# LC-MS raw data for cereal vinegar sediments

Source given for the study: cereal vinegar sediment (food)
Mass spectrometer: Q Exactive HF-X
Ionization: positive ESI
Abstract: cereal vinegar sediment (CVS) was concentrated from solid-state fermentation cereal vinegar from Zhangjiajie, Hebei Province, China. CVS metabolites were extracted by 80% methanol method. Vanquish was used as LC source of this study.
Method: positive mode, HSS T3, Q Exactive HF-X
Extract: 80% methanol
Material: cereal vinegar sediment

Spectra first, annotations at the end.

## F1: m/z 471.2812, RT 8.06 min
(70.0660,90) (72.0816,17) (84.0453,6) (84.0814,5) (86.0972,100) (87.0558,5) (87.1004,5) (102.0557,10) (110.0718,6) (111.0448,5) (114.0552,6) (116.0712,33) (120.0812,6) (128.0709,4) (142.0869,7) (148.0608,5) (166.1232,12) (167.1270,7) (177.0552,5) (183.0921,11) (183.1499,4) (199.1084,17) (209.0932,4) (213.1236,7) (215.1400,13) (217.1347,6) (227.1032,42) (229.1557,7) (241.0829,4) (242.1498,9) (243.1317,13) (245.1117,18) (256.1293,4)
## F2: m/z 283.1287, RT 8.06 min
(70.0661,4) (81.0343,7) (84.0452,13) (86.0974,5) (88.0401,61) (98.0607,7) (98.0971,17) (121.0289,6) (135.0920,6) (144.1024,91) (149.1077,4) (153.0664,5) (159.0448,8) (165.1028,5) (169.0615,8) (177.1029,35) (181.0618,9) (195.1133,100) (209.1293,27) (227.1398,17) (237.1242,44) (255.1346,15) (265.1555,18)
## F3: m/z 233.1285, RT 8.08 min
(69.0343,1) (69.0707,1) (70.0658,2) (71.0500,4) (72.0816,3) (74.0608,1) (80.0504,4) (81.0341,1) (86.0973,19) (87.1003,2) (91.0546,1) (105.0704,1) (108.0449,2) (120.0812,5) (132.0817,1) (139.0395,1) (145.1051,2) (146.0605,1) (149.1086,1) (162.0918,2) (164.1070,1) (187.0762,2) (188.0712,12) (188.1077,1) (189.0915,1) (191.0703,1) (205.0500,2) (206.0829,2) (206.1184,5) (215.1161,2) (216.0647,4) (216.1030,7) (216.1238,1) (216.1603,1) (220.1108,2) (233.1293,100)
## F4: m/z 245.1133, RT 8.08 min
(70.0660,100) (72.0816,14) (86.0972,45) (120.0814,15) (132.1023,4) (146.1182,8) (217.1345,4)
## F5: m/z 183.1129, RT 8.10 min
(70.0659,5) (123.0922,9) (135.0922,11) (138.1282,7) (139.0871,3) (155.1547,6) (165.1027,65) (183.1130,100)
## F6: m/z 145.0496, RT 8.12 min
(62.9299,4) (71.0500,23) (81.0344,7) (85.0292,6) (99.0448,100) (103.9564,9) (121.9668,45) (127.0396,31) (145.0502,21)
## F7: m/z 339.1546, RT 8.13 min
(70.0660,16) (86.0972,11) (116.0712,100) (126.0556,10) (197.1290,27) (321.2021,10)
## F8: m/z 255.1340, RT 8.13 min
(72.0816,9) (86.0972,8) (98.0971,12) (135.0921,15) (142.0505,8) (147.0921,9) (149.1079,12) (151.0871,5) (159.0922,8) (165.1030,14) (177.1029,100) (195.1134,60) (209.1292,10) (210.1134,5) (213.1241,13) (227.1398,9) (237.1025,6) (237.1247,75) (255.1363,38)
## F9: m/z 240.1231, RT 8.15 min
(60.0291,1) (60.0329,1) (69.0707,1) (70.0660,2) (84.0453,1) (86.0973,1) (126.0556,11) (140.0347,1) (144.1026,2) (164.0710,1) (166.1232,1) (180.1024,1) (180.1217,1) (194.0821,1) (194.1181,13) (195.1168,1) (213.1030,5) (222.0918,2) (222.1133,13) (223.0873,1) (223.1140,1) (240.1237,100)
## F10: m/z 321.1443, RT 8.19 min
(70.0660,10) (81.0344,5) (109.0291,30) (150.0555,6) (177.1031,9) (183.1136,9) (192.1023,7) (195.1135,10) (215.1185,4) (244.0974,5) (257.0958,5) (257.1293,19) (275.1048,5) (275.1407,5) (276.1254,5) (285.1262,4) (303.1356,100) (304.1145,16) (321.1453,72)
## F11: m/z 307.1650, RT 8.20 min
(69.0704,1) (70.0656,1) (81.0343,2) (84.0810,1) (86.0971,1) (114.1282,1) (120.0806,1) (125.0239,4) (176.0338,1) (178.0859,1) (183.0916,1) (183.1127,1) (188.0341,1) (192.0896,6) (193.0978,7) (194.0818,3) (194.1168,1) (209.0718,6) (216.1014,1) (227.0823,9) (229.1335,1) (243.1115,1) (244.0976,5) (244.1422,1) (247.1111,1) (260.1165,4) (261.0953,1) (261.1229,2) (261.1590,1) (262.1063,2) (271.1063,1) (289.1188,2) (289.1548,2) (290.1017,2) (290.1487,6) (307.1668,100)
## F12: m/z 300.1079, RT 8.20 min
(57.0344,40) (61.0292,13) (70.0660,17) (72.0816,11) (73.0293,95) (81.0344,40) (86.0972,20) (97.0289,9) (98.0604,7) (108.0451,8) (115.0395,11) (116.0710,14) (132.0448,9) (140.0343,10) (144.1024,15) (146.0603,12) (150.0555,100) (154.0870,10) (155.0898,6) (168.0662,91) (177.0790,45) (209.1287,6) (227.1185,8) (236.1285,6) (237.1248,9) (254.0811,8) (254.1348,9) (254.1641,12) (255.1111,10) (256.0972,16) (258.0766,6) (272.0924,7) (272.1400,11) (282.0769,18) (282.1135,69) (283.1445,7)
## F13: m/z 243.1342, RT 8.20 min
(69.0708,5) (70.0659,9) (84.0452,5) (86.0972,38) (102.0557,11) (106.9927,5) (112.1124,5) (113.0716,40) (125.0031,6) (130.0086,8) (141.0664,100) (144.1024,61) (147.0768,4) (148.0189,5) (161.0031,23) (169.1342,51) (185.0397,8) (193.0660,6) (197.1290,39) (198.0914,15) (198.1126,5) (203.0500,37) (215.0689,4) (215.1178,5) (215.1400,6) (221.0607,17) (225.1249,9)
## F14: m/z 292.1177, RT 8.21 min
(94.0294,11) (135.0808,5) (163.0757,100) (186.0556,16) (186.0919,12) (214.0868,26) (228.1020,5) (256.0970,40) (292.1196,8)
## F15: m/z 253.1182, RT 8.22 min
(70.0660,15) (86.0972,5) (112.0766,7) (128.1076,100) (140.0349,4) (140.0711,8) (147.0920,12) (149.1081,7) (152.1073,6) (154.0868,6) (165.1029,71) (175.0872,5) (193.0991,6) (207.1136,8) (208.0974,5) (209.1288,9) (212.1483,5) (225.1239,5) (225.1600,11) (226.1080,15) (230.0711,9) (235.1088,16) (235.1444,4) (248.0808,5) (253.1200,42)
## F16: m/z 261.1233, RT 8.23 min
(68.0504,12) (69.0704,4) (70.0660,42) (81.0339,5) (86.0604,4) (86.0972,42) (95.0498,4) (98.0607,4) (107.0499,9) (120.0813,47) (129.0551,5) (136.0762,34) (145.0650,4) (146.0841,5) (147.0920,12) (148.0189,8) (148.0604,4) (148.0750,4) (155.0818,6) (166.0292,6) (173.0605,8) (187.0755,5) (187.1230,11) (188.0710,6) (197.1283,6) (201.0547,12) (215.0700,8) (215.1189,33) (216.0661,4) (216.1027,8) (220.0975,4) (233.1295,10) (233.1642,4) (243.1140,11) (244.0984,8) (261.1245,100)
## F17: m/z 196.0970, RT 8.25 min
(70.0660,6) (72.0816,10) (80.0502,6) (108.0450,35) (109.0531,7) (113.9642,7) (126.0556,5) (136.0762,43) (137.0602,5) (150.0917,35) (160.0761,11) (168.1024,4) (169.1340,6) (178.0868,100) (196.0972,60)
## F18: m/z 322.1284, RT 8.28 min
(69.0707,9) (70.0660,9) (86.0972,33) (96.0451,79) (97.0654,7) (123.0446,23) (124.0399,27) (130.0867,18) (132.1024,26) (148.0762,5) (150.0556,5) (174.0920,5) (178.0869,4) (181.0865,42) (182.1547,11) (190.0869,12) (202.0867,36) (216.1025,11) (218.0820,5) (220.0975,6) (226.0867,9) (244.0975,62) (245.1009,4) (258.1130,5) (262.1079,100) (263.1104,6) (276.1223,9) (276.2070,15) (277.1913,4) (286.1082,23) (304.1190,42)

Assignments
F1 (471.2812): Likely formula C22H38N4O7 ([M+H]+, ion C22H39N4O7+).
Peaks:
- 243.1317: C6H19N4O6+
- 241.0829: C10H13N2O5+
- 229.1557: C11H21N2O3+
- 227.1032: C10H15N2O4+
- 217.1347: C13H17N2O+
- 215.1400: C10H19N2O3+
- 213.1236: C10H17N2O3+
- 209.0932: C10H13N2O3+
- 199.1084: C9H15N2O3+
- 183.1499: C10H19N2O+
- 183.0921: C12H11N2+
- 177.0552: C10H9O3+
- 166.1232: C10H16NO+
- 148.0608: C5H10NO4+
- 142.0869: C7H12NO2+
- 128.0709: C6H10NO2+
- 120.0812: C8H10N+
- 116.0712: C5H10NO2+
- 114.0552: C5H8NO2+
- 111.0448: C6H7O2+
- 110.0718: C5H8N3+
- 102.0557: C4H8NO2+
- 87.0558: C3H7N2O+
- 86.0972: C5H12N+
- 84.0814: C5H10N+
- 84.0453: C4H6NO+
- 72.0816: C4H10N+
- 70.0660: C4H8N+
F2 (283.1287): Ion formula C13H19N2O5+; adduct and structure open.
Peaks:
- 255.1346: C12H19N2O4+
- 237.1242: C12H17N2O3+
- 227.1398: C11H19N2O3+
- 209.1293: C11H17N2O2+
- 195.1133: C10H15N2O2+
- 181.0618: C8H9N2O3+
- 177.1029: C10H13N2O+
- 169.0615: C7H9N2O3+
- 165.1028: C9H13N2O+
- 159.0448: C10H7O2+
- 153.0664: C7H9N2O2+
- 149.1077: C9H13N2+
- 144.1024: C7H14NO2+
- 135.0920: C8H11N2+
- 121.0289: C7H5O2+
- 98.0971: C6H12N+
- 98.0607: C5H8NO+
- 88.0401: C3H6NO2+
- 86.0974: C5H12N+
- 84.0452: C4H6NO+
- 81.0343: C5H5O+
- 70.0661: C4H8N+
F3 (233.1285): Ion formula C13H17N2O2+; adduct and structure open. Possibly formed in the source.
Peaks:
- 233.1293: C13H17N2O2+ (precursor)
- 216.1030: C13H14NO2+
- 206.1184: C12H16NO2+
- 189.0915: C12H13O2+
- 188.1077: C12H14NO+
- 188.0712: C11H10NO2+
- 187.0762: C12H11O2+
- 164.1070: C10H14NO+
- 162.0918: C10H12NO+
- 149.1086: C9H13N2+
- 146.0605: C9H8NO+
- 132.0817: C9H10N+
- 120.0812: C8H10N+
- 108.0449: C6H6NO+
- 105.0704: C8H9+
- 91.0546: C7H7+
- 86.0973: C5H12N+
- 81.0341: C5H5O+
- 80.0504: C5H6N+
- 74.0608: C3H8NO+
- 72.0816: C4H10N+
- 71.0500: C4H7O+
- 70.0658: C4H8N+
- 69.0707: C5H9+
- 69.0343: C4H5O+
F4 (245.1133): Ion formula C10H17N2O5+; adduct and structure open. Likely class: Carboxylic acids and derivatives. Possibly formed in the source.
Peaks:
- 146.1182: C7H16NO2+
- 132.1023: C6H14NO2+
- 120.0814: C8H10N+
- 86.0972: C5H12N+
- 72.0816: C4H10N+
- 70.0660: C4H8N+
F5 (183.1129): Ion formula C9H15N2O2+; adduct and structure open.
Peaks:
- 183.1130: C9H15N2O2+ (precursor)
- 165.1027: C9H13N2O+
- 139.0871: C7H11N2O+
- 135.0922: C8H11N2+
- 123.0922: C7H11N2+
- 70.0659: C4H8N+
F6 (145.0496): Ion formula C6H9O4+; adduct and structure open.
Peaks:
- 145.0502: C6H9O4+ (precursor)
- 127.0396: C6H7O3+
- 99.0448: C5H7O2+
- 85.0292: C4H5O2+
- 81.0344: C5H5O+
- 71.0500: C4H7O+
F7 (339.1546): Likely formula C16H22N2O6 ([M+H]+, ion C16H23N2O6+). Likely class: Carboxylic acids and derivatives.
Peaks:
- 197.1290: C10H17N2O2+
- 126.0556: C6H8NO2+
- 116.0712: C5H10NO2+
- 86.0972: C5H12N+
- 70.0660: C4H8N+
F8 (255.1340): Ion formula C12H19N2O4+; adduct and structure open.
Peaks:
- 255.1363: C12H19N2O4+ (precursor)
- 237.1247: C12H17N2O3+
- 227.1398: C11H19N2O3+
- 213.1241: C10H17N2O3+
- 210.1134: C11H16NO3+
- 209.1292: C11H17N2O2+
- 195.1134: C10H15N2O2+
- 177.1029: C10H13N2O+
- 165.1030: C9H13N2O+
- 159.0922: C10H11N2+
- 151.0871: C8H11N2O+
- 149.1079: C9H13N2+
- 147.0921: C9H11N2+
- 142.0505: C6H8NO3+
- 135.0921: C8H11N2+
- 98.0971: C6H12N+
- 86.0972: C5H12N+
- 72.0816: C4H10N+
F9 (240.1231): Likely formula C12H17NO4 ([M+H]+, ion C12H18NO4+).
Peaks:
- 240.1237: C12H18NO4+ (precursor)
- 222.1133: C12H16NO3+
- 194.1181: C11H16NO2+
- 194.0821: C10H12NO3+
- 180.1024: C10H14NO2+
- 166.1232: C10H16NO+
- 164.0710: C9H10NO2+
- 144.1026: C7H14NO2+
- 140.0347: C6H6NO3+
- 126.0556: C6H8NO2+
- 86.0973: C5H12N+
- 84.0453: C4H6NO+
- 70.0660: C4H8N+
- 69.0707: C5H9+
F10 (321.1443): Ion formula C16H21N2O5+; adduct and structure open.
Peaks:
- 321.1453: C16H21N2O5+ (precursor)
- 303.1356: C16H19N2O4+
- 276.1254: C15H18NO4+
- 275.1407: C15H19N2O3+
- 275.1048: C14H15N2O4+
- 257.1293: C15H17N2O2+
- 244.0974: C14H14NO3+
- 215.1185: C13H15N2O+
- 195.1135: C10H15N2O2+
- 192.1023: C11H14NO2+
- 183.1136: C9H15N2O2+
- 177.1031: C10H13N2O+
- 150.0555: C8H8NO2+
- 109.0291: C6H5O2+
- 81.0344: C5H5O+
- 70.0660: C4H8N+
F11 (307.1650): Tentative composition C16H23N2O4+.
Peaks:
- 307.1668: C16H23N2O4+ (precursor)
- 260.1165: C14H16N2O3+•
- 244.0976: C14H14NO3+
- 227.0823: C13H11N2O2+
- 209.0718: C13H9N2O+
- 194.0818: C10H12NO3+
- 193.0978: C10H13N2O2+
- 192.0896: C10H12N2O2+•
- 183.1127: C9H15N2O2+
- 125.0239: C6H5O3+
- 120.0806: C8H10N+
- 114.1282: C7H16N+
- 86.0971: C5H12N+
- 84.0810: C5H10N+
- 81.0343: C5H5O+
- 70.0656: C4H8N+
- 69.0704: C5H9+
F12 (300.1079): Likely formula C13H17NO7 ([M+H]+, ion C13H18NO7+).
Peaks:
- 255.1111: C12H17NO5+•
- 177.0790: C10H11NO2+•
- 168.0662: C8H10NO3+
- 154.0870: C8H12NO2+
- 150.0555: C8H8NO2+
- 146.0603: C9H8NO+
- 144.1024: C7H14NO2+
- 140.0343: C6H6NO3+
- 132.0448: C8H6NO+
- 116.0710: C5H10NO2+
- 115.0395: C5H7O3+
- 108.0451: C6H6NO+
- 98.0604: C5H8NO+
- 97.0289: C5H5O2+
- 86.0972: C5H12N+
- 81.0344: C5H5O+
- 73.0293: C3H5O2+
- 72.0816: C4H10N+
- 70.0660: C4H8N+
- 61.0292: C2H5O2+
- 57.0344: C3H5O+
F13 (243.1342): Likely formula C11H18N2O4 ([M+H]+, ion C11H19N2O4+).
Peaks:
- 225.1249: C11H17N2O3+
- 215.1400: C10H19N2O3+
- 198.1126: C10H16NO3+
- 197.1290: C10H17N2O2+
- 169.1342: C9H17N2O+
- 147.0768: C5H11N2O3+
- 144.1024: C7H14NO2+
- 141.0664: C6H9N2O2+
- 113.0716: C5H9N2O+
- 112.1124: C7H14N+
- 102.0557: C4H8NO2+
- 86.0972: C5H12N+
- 84.0452: C4H6NO+
- 70.0659: C4H8N+
- 69.0708: C5H9+
F14 (292.1177): Ion formula C15H18NO5+; adduct and structure open.
Peaks:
- 292.1196: C15H18NO5+ (precursor)
- 214.0868: C13H12NO2+
- 186.0919: C12H12NO+
- 186.0556: C11H8NO2+
- 163.0757: C10H11O2+
- 135.0808: C9H11O+
- 94.0294: C5H4NO+
F15 (253.1182): Likely formula C12H16N2O4 ([M+H]+, ion C12H17N2O4+).
Peaks:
- 253.1200: C12H17N2O4+ (precursor)
- 235.1088: C12H15N2O3+
- 226.1080: C11H16NO4+
- 225.1239: C11H17N2O3+
- 209.1288: C11H17N2O2+
- 208.0974: C11H14NO3+
- 207.1136: C11H15N2O2+
- 175.0872: C10H11N2O+
- 165.1029: C9H13N2O+
- 154.0868: C8H12NO2+
- 152.1073: C9H14NO+
- 149.1081: C9H13N2+
- 147.0920: C9H11N2+
- 140.0711: C7H10NO2+
- 140.0349: C6H6NO3+
- 128.1076: C7H14NO+
- 112.0766: C6H10NO+
- 86.0972: C5H12N+
- 70.0660: C4H8N+
F16 (261.1233): Ion formula C14H17N2O3+; adduct and structure open. Possibly formed in the source.
Peaks:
- 261.1245: C14H17N2O3+ (precursor)
- 244.0984: C14H14NO3+
- 243.1140: C14H15N2O2+
- 233.1295: C13H17N2O2+
- 220.0975: C12H14NO3+
- 216.1027: C13H14NO2+
- 216.0661: C12H10NO3+
- 215.1189: C13H15N2O+
- 201.0547: C12H9O3+
- 188.0710: C11H10NO2+
- 187.1230: C12H15N2+
- 187.0755: C12H11O2+
- 173.0605: C11H9O2+
- 155.0818: C7H11N2O2+
- 147.0920: C9H11N2+
- 146.0841: C9H10N2+•
- 145.0650: C10H9O+
- 136.0762: C8H10NO+
- 129.0551: C6H9O3+
- 120.0813: C8H10N+
- 107.0499: C7H7O+
- 98.0607: C5H8NO+
- 95.0498: C6H7O+
- 86.0972: C5H12N+
- 86.0604: C4H8NO+
- 81.0339: C5H5O+
- 70.0660: C4H8N+
- 69.0704: C5H9+
- 68.0504: C4H6N+
F17 (196.0970): Ion formula C10H14NO3+; adduct and structure open.
Peaks:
- 196.0972: C10H14NO3+ (precursor)
- 178.0868: C10H12NO2+
- 168.1024: C9H14NO2+
- 160.0761: C10H10NO+
- 150.0917: C9H12NO+
- 137.0602: C8H9O2+
- 136.0762: C8H10NO+
- 126.0556: C6H8NO2+
- 108.0450: C6H6NO+
- 80.0502: C5H6N+
- 72.0816: C4H10N+
- 70.0660: C4H8N+
F18 (322.1284): Likely formula C16H19NO6 ([M+H]+, ion C16H20NO6+).
Peaks:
- 304.1190: C16H18NO5+
- 286.1082: C16H16NO4+
- 262.1079: C14H16NO4+
- 258.1130: C15H16NO3+
- 244.0975: C14H14NO3+
- 226.0867: C14H12NO2+
- 220.0975: C12H14NO3+
- 218.0820: C12H12NO3+
- 216.1025: C13H14NO2+
- 202.0867: C12H12NO2+
- 190.0869: C11H12NO2+
- 181.0865: C10H13O3+
- 178.0869: C10H12NO2+
- 174.0920: C11H12NO+
- 150.0556: C8H8NO2+
- 148.0762: C9H10NO+
- 132.1024: C6H14NO2+
- 130.0867: C6H12NO2+
- 124.0399: C6H6NO2+
- 123.0446: C7H7O2+
- 97.0654: C6H9O+
- 96.0451: C5H6NO+
- 86.0972: C5H12N+
- 70.0660: C4H8N+
- 69.0707: C5H9+
